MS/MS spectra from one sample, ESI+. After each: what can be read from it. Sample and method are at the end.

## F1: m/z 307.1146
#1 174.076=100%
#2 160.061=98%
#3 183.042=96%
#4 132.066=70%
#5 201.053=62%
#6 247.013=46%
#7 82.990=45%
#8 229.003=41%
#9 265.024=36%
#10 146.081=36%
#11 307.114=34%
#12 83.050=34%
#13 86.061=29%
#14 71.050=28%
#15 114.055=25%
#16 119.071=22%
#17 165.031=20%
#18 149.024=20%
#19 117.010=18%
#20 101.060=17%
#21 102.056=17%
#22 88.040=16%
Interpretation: Likely formula C11H18N2O8 ([M+H]+, ion C11H19N2O8+). Likely class: Carboxylic acids and derivatives. Elutes at 1.5 min.
Fragment ions: 71.050 C4H7O+; 83.050 C5H7O+; 86.061 C4H8NO+; 88.040 C3H6NO2+; 101.060 C5H9O2+; 102.056 C4H8NO2+; 114.055 C5H8NO2+; 119.071 C5H11O3+; 132.066 C5H10NO3+; 146.081 C6H12NO3+; 149.024 C8H5O3+; 160.061 C6H10NO4+; 165.031 C7H5N2O3+; 174.076 C7H12NO4+; 201.053 C7H9N2O5+; 307.114 C11H19N2O8+ precursor
Possible structures for C11H18N2O8 [M+H]+ (probability): CC(C(=O)O)N(CCN(CC(=O)O)CC(=O)O)CC(=O)O, p=0.35; CC(CN(CC(=O)O)CC(=O)O)N(CC(=O)O)CC(=O)O, p=0.09; O=C(O)CN(CCCN(CC(=O)O)CC(=O)O)CC(=O)O, p=0.05; none of these, p=0.51

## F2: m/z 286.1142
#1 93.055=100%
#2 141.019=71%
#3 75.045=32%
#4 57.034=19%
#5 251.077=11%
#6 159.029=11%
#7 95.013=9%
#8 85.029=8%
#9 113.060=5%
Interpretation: Likely formula C9H16O9 ([M+NH4]+, ion C9H20NO9+). Elutes at 1.5 min.
Fragment ions: 57.034 C3H5O+; 75.045 C3H7O2+; 85.029 C4H5O2+; 93.055 C3H9O3+; 95.013 C5H3O2+; 113.060 C6H9O2+; 141.019 C6H5O4+; 159.029 C6H7O5+; 251.077 C9H15O8+ (H2O + NH3 lost)

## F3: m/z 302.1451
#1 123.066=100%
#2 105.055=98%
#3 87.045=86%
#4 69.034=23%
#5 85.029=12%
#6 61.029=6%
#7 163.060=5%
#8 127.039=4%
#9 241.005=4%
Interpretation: Likely formula C10H20O9 ([M+NH4]+, ion C10H24NO9+). Elutes at 1.6 min.
Fragment ions: 61.029 C2H5O2+; 69.034 C4H5O+; 85.029 C4H5O2+; 87.045 C4H7O2+; 105.055 C4H9O3+; 123.066 C4H11O4+; 127.039 C6H7O3+; 163.060 C6H11O5+
Possible structures for C10H20O9 [M+NH4]+ (probability): OCC(O)C(CO)OC1OC(CO)C(O)C(O)C1O, p=0.10; 1-o-beta-d-mannopyranosyl-d-erythritol, OCC(O)C(O)COC1OC(CO)C(O)C(O)C1O, p=0.09; OCC(O)C(O)COC1(CO)OC(CO)C(O)C1O, p=0.06; none of these, p=0.75

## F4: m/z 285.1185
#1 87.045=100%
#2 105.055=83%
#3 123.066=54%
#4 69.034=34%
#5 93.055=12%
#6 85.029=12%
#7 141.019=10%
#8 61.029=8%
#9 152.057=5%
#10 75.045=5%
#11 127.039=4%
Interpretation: Likely formula C10H20O9 ([M+H]+, ion C10H21O9+). Elutes at 1.6 min.
Fragment ions: 61.029 C2H5O2+; 69.034 C4H5O+; 75.045 C3H7O2+; 85.029 C4H5O2+; 87.045 C4H7O2+; 93.055 C3H9O3+; 105.055 C4H9O3+; 123.066 C4H11O4+; 127.039 C6H7O3+; 141.019 C6H5O4+
Possible structures for C10H20O9 [M+H]+ (probability): 1-o-beta-d-mannopyranosyl-d-erythritol, OCC(O)C(O)COC1OC(CO)C(O)C(O)C1O, p=0.18; OCC(O)C(CO)OC1OC(CO)C(O)C(O)C1O, p=0.07; OCC1OC(OCC(O)(CO)CO)C(O)C(O)C1O, p=0.05; none of these, p=0.70

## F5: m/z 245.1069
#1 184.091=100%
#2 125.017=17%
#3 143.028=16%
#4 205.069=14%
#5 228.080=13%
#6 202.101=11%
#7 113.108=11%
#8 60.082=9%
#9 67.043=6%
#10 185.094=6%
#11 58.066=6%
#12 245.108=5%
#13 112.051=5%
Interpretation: Best ion formula, uncertain: C9H17N4O2S+. Elutes at 1.6 min.
Fragment ions: 58.066 C3H8N+; 60.082 C3H10N+; 112.051 C4H6N3O+; 113.108 C6H13N2+; 125.017 C5H5N2S+; 143.028 C5H7N2OS+; 184.091 C8H14N3S+ (CH3NO2 lost); 202.101 C8H16N3OS+ (HNCO lost); 228.080 C9H14N3O2S+ (NH3 lost); 245.108 C9H17N4O2S+ precursor

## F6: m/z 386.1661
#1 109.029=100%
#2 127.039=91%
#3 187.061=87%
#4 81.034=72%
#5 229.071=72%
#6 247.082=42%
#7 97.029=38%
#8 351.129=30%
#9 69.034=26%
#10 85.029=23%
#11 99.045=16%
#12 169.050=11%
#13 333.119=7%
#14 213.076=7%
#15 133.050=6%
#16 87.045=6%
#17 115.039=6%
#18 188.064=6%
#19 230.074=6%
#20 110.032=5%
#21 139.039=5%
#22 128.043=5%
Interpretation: Likely formula C14H24O11 ([M+NH4]+, ion C14H28NO11+). Elutes at 1.6 min.
Fragment ions: 69.034 C4H5O+; 81.034 C5H5O+; 85.029 C4H5O2+; 87.045 C4H7O2+; 97.029 C5H5O2+; 99.045 C5H7O2+; 109.029 C6H5O2+; 115.039 C5H7O3+; 127.039 C6H7O3+; 133.050 C5H9O4+; 139.039 C7H7O3+; 169.050 C8H9O4+; 187.061 C8H11O5+; 333.119 C14H21O9+ (2 H2O + NH3 lost); 351.129 C14H23O10+ (H2O + NH3 lost)
Possible structures for C14H24O11 [M+NH4]+ (probability): CC(=O)OCC1OC(OCC(O)C(O)CO)C(O)C(O)C1OC(C)=O, p=0.14; none of these, p=0.86

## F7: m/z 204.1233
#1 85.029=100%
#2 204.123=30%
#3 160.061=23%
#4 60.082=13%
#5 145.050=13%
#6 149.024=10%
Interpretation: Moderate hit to Acetylcarnitine, CC(=O)OC(CC(=O)O)C[N+](C)(C)C; C9H18NO4 as [M]+. The formula is firmer than the structure. Shorthand CAR 2:0. Belongs to Fatty Acyls. Elutes at 1.6 min.
Fragment ions: 60.082 C3H10N+; 85.029 C4H5O2+; 145.050 C6H9O4+ (C3H9N lost); 204.123 C9H18NO4+ precursor

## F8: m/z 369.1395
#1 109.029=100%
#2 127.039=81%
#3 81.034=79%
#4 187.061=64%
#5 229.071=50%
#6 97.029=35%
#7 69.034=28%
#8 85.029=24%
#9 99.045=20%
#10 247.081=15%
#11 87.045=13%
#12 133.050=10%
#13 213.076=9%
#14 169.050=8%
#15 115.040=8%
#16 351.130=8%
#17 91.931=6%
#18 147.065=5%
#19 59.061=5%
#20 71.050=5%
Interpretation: Likely formula C14H24O11 ([M+H]+, ion C14H25O11+). Elutes at 1.6 min.
Fragment ions: 69.034 C4H5O+; 71.050 C4H7O+; 81.034 C5H5O+; 85.029 C4H5O2+; 87.045 C4H7O2+; 97.029 C5H5O2+; 99.045 C5H7O2+; 109.029 C6H5O2+; 115.040 C5H7O3+; 127.039 C6H7O3+; 133.050 C5H9O4+; 147.065 C6H11O4+; 169.050 C8H9O4+; 187.061 C8H11O5+; 247.081 C10H15O7+; 351.130 C14H23O10+ (H2O lost)

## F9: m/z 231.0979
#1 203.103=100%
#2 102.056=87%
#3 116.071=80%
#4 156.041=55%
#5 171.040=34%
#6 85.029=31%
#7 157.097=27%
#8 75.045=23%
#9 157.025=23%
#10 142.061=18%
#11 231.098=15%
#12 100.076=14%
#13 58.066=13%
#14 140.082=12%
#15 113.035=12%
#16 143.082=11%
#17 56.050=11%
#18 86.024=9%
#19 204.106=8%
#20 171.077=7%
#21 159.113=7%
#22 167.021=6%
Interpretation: Likely formula C9H14N2O5 ([M+H]+, ion C9H15N2O5+). Likely class: Carboxylic acids and derivatives. Elutes at 1.6 min.
Fragment ions: 56.050 C3H6N+; 58.066 C3H8N+; 75.045 C3H7O2+; 85.029 C4H5O2+; 86.024 C3H4NO2+; 100.076 C5H10NO+; 102.056 C4H8NO2+; 113.035 C4H5N2O2+; 116.071 C5H10NO2+; 143.082 C6H11N2O2+ (C3H4O3 lost); 157.025 C5H5N2O4+ (C4H10O lost); 157.097 C7H13N2O2+ (C2H2O3 lost); 159.113 C7H15N2O2+ (C2O3 lost); 171.040 C6H7N2O4+ (C3H8O lost); 171.077 C7H11N2O3+ (C2H4O2 lost); 203.103 C8H15N2O4+ (CO lost); 231.098 C9H15N2O5+ precursor

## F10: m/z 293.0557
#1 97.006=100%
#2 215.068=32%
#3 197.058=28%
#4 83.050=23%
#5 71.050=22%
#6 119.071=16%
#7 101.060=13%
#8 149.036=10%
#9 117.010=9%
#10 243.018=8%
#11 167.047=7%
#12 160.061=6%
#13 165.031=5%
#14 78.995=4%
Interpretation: Likely formula C7H18O8P2 ([M+H]+, ion C7H19O8P2+). Likely class: Organic phosphonic acids and derivatives. Elutes at 1.6 min.
Fragment ions: 71.050 C4H7O+; 83.050 C5H7O+; 97.006 CH6O3P+; 101.060 C5H9O2+; 119.071 C5H11O3+; 149.036 C5H10O3P+; 165.031 C5H10O4P+; 167.047 C5H12O4P+; 197.058 C6H14O5P+ (CH5O3P lost); 243.018 C6H13O6P2+ (CH6O2 lost)
Possible structures for C7H18O8P2 [M+H]+ (probability): CP(=O)(O)OCC(CO)(CO)COP(C)(=O)O, p=0.46; none of these, p=0.54

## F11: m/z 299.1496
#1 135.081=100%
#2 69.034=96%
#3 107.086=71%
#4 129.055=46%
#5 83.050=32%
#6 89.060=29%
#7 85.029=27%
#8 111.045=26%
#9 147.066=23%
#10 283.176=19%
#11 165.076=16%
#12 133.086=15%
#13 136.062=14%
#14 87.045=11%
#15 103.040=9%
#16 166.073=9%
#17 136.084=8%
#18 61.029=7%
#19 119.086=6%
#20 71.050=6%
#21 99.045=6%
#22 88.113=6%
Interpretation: Likely formula C15H22O6 ([M+H]+, ion C15H23O6+). Elutes at 1.7 min.
Fragment ions: 61.029 C2H5O2+; 69.034 C4H5O+; 71.050 C4H7O+; 83.050 C5H7O+; 85.029 C4H5O2+; 87.045 C4H7O2+; 89.060 C4H9O2+; 99.045 C5H7O2+; 103.040 C4H7O3+; 107.086 C8H11+; 111.045 C6H7O2+; 119.086 C9H11+; 129.055 C6H9O3+; 133.086 C6H13O3+; 135.081 C9H11O+; 147.066 C6H11O4+; 165.076 C6H13O5+
Possible structures for C15H22O6 [M+H]+ (probability): Cc1ccc(C2OCC(O)C(C(O)C(O)CO)O2)cc1C, p=0.14; Cc1ccc(C2OC(CO)C(O)C(C(O)CO)O2)cc1C, p=0.11; Cc1ccc(C2OCC(O)C(C(O)C(O)CO)O2)c(C)c1, p=0.05; none of these, p=0.70

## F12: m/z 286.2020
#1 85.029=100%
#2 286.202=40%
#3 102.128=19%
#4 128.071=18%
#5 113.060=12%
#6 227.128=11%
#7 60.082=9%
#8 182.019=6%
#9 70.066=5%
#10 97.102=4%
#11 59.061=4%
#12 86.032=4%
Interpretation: CAR 8:1, C15H27NO4, [M+H]+; acylcarnitine by its class-specific fragments. Elutes at 1.7 min.
Fragment ions: 60.082 C3H10N+; 70.066 C4H8N+; 85.029 C4H5O2+; 97.102 C7H13+; 102.128 C6H16N+; 113.060 C6H9O2+; 128.071 C6H10NO2+; 227.128 C12H19O4+ (C3H9N lost); 286.202 C15H28NO4+ precursor

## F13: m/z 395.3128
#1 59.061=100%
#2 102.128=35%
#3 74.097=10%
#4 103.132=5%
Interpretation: Ion formula C19H43N2O6+; adduct and structure open. Another ion of the same compound would help confirm this. Elutes at 1.8 min.
Fragment ions: 59.061 C2H7N2+; 74.097 C4H12N+; 102.128 C6H16N+

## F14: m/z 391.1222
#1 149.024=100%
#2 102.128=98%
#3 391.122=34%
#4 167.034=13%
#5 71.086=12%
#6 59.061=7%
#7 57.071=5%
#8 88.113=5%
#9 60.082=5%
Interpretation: Likely formula C14H24O11 ([M+Na]+, ion C14H24NaO11+). Another ion of the same compound would help confirm this. Elutes at 1.8 min.
Fragment ions: 57.071 C4H9+; 71.086 C5H11+; 149.024 C8H5O3+; 167.034 C8H7O4+; 391.122 C14H24NaO11+ precursor

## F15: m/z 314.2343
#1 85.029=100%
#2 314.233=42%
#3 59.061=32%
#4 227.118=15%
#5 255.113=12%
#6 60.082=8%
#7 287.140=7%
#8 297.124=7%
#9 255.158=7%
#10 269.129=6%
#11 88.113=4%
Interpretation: acylcarnitine; CAR 10:1; C17H31NO4; [M+H]+. Elutes at 1.8 min.
Fragment ions: 60.082 C3H10N+; 85.029 C4H5O2+; 88.113 C5H14N+; 314.233 C17H32NO4+ precursor

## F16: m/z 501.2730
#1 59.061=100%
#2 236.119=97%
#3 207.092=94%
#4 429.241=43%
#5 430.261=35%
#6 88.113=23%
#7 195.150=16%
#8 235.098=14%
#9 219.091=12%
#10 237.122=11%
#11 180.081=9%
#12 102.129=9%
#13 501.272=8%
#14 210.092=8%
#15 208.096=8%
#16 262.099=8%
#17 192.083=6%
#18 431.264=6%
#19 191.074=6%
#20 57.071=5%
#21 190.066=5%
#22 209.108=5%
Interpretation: Likely formula C27H32N8O2 ([M+H]+, ion C27H33N8O2+). Elutes at 1.9 min.
Fragment ions: 57.071 C4H9+; 59.061 C2H7N2+; 88.113 C5H14N+; 102.129 C6H16N+; 180.081 C13H10N+; 190.066 C14H8N+; 192.083 C14H10N+; 195.150 C11H19N2O+; 207.092 C14H11N2+; 209.108 C14H13N2+; 210.092 C14H12NO+; 219.091 C15H11N2+; 235.098 C14H11N4+; 236.119 C15H14N3+; 262.099 C16H12N3O+; 429.241 C25H29N6O+ (C2H4N2O lost); 430.261 C26H32N5O+ (CHN3O lost); 501.272 C27H33N8O2+ precursor

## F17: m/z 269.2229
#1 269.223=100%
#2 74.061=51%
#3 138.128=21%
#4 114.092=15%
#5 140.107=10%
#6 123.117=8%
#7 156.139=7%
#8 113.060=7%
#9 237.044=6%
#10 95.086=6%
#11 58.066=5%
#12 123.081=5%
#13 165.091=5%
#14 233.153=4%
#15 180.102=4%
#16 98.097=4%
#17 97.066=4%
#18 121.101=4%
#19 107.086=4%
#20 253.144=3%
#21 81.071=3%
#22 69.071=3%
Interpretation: Ion formula C15H29N2O2+; adduct and structure open. Another ion of the same compound would help confirm this. Elutes at 1.9 min.
Fragment ions: 58.066 C3H8N+; 69.071 C5H9+; 74.061 C3H8NO+; 81.071 C6H9+; 95.086 C7H11+; 97.066 C6H9O+; 98.097 C6H12N+; 107.086 C8H11+; 113.060 C6H9O2+; 114.092 C6H12NO+; 121.101 C9H13+; 123.081 C8H11O+; 123.117 C9H15+; 138.128 C9H16N+; 140.107 C8H14NO+; 156.139 C9H18NO+; 269.223 C15H29N2O2+ precursor

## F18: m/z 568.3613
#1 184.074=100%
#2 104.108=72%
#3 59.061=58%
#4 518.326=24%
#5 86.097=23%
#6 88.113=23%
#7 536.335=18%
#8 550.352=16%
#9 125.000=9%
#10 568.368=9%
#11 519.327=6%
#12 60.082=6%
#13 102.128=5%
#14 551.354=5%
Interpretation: Likely formula C27H54NO9P ([M+H]+, ion C27H55NO9P+). Likely class: Glycerophospholipids. Elutes at 2.0 min.
Fragment ions: 60.082 C3H10N+; 86.097 C5H12N+; 88.113 C5H14N+; 102.128 C6H16N+; 104.108 C5H14NO+; 125.000 C2H6O4P+; 518.326 C26H49NO7P+ (CH6O2 lost); 536.335 C26H51NO8P+ (CH4O lost); 550.352 C27H53NO8P+ (H2O lost); 568.368 C27H55NO9P+ precursor
Possible structures for C27H54NO9P [M+H]+ (probability): COC(=O)CCCCCCCCCCCCCCCCC(=O)OCC(O)COP(=O)([O-])OCC[N+](C)(C)C (in silico), p=0.14; none of these, p=0.86

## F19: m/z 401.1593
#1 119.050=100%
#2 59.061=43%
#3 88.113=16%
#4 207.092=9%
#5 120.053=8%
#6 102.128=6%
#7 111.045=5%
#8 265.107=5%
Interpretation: Likely formula C22H24O7 ([M+H]+, ion C22H25O7+). Likely class: Benzene and substituted derivatives. Elutes at 2.0 min.
Fragment ions: 111.045 C6H7O2+; 119.050 C8H7O+; 265.107 C14H17O5+
Possible structures for C22H24O7 [M+H]+ (probability): Cc1ccc(C(=O)OCC2OC(O)C(C)(O)C2OC(=O)c2ccc(C)cc2)cc1, p=0.28; none of these, p=0.72

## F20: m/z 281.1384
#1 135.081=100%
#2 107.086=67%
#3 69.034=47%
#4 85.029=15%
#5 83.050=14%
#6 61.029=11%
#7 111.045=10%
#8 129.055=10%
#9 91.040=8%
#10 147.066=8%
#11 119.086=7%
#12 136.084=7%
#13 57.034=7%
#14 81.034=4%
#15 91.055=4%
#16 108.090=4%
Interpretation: Ion formula C15H21O5+; adduct and structure open. Elutes at 2.1 min.
Fragment ions: 57.034 C3H5O+; 61.029 C2H5O2+; 69.034 C4H5O+; 81.034 C5H5O+; 83.050 C5H7O+; 85.029 C4H5O2+; 91.040 C3H7O3+; 91.055 C7H7+; 107.086 C8H11+; 111.045 C6H7O2+; 119.086 C9H11+; 129.055 C6H9O3+; 135.081 C9H11O+; 147.066 C6H11O4+
Possible structures for C15H22O6 [M+H-H2O]+ (probability): Cc1ccc(C2OC(CO)C(O)C(C(O)CO)O2)cc1C, p=0.27; Cc1ccc(C2OCC(O)C(C(O)C(O)CO)O2)cc1C, p=0.09; Cc1ccc(C2OCC(O)C(C(O)C(O)CO)O2)c(C)c1, p=0.07; none of these, p=0.57

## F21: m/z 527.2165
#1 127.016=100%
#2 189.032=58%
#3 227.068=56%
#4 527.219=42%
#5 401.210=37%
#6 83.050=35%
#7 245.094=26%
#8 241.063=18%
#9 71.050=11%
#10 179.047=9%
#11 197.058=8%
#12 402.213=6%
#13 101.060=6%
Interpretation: Likely formula C22H40O10P2 ([M+H]+, ion C22H41O10P2+). Elutes at 2.1 min.
Fragment ions: 71.050 C4H7O+; 83.050 C5H7O+; 101.060 C5H9O2+; 127.016 C2H8O4P+; 179.047 C6H12O4P+; 189.032 C7H10O4P+; 197.058 C6H14O5P+; 227.068 C7H16O6P+; 241.063 C11H14O4P+; 245.094 C11H18O4P+; 401.210 C20H34O6P+; 527.219 C22H41O10P2+ precursor
Possible structures for C22H40O10P2 [M+H]+ (probability): COP(=O)(OC)OCC(CO)(CO)COP(=O)(OC)Oc1ccc(C(C)(C)C)cc1C(C)(C)C (in silico), p=0.13; COP(=O)(OC)OCC(CO)(CO)COP(=O)(OC)Oc1c(C(C)(C)C)cccc1C(C)(C)C (in silico), p=0.04; none of these, p=0.83

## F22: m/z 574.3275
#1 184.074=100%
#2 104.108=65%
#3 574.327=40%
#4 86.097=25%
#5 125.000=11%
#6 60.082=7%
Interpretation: Ion formula C26H54ClNO8P+; adduct and structure open. Likely class: Glycerophospholipids. Elutes at 2.1 min.
Fragment ions: 60.082 C3H10N+; 86.097 C5H12N+; 104.108 C5H14NO+; 574.327 C26H54ClNO8P+ precursor
Possible structures for C26H54ClNO8P [M]+ (probability): CCCCCCCCC(O)C(Cl)CCCCCCCC(=O)OC(CO)CO[P+]([O-])(O)OCC[N+](C)(C)C, p=0.14; none of these, p=0.86

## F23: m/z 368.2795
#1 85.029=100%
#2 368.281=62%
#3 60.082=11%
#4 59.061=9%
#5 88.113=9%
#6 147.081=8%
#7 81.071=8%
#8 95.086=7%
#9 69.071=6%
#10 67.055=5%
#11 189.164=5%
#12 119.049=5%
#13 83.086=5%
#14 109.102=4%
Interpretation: Ion formula C21H38NO4+; adduct and structure open. Likely class: Fatty Acyls. Elutes at 2.2 min.
Fragment ions: 60.082 C3H10N+; 67.055 C5H7+; 69.071 C5H9+; 81.071 C6H9+; 83.086 C6H11+; 85.029 C4H5O2+; 88.113 C5H14N+; 95.086 C7H11+; 109.102 C8H13+; 119.049 C8H7O+; 147.081 C10H11O+; 189.164 C14H21+; 368.281 C21H38NO4+ precursor

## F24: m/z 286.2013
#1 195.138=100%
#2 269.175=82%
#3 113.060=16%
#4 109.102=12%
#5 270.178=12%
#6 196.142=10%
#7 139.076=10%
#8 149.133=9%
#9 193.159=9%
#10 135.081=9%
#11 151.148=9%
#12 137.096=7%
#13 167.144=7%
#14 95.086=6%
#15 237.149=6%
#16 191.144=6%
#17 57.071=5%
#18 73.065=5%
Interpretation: Ion formula C15H28NO4+; adduct and structure open. Elutes at 2.3 min.
Fragment ions: 57.071 C4H9+; 73.065 C4H9O+; 95.086 C7H11+; 109.102 C8H13+; 113.060 C6H9O2+; 135.081 C9H11O+; 137.096 C9H13O+; 139.076 C8H11O2+; 149.133 C11H17+; 151.148 C11H19+; 167.144 C11H19O+; 191.144 C13H19O+ (C2H9NO3 lost); 193.159 C13H21O+ (C2H7NO3 lost); 195.138 C12H19O2+ (C3H9NO2 lost); 237.149 C14H21O3+ (CH7NO lost); 269.175 C15H25O4+ (NH3 lost)

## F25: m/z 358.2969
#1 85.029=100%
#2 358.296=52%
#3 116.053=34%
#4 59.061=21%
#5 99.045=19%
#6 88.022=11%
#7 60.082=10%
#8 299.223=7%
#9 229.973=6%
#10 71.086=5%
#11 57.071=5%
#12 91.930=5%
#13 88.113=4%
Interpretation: Lipid: CAR 13:0 (C20H39NO4, [M+H]+). Elutes at 2.5 min.
Fragment ions: 57.071 C4H9+; 60.082 C3H10N+; 71.086 C5H11+; 85.029 C4H5O2+; 88.113 C5H14N+; 99.045 C5H7O2+; 299.223 C17H31O4+ (C3H9N lost); 358.296 C20H40NO4+ precursor

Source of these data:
Source: Homo sapiens
Mass spectrometer: Q-Exactive
Preparation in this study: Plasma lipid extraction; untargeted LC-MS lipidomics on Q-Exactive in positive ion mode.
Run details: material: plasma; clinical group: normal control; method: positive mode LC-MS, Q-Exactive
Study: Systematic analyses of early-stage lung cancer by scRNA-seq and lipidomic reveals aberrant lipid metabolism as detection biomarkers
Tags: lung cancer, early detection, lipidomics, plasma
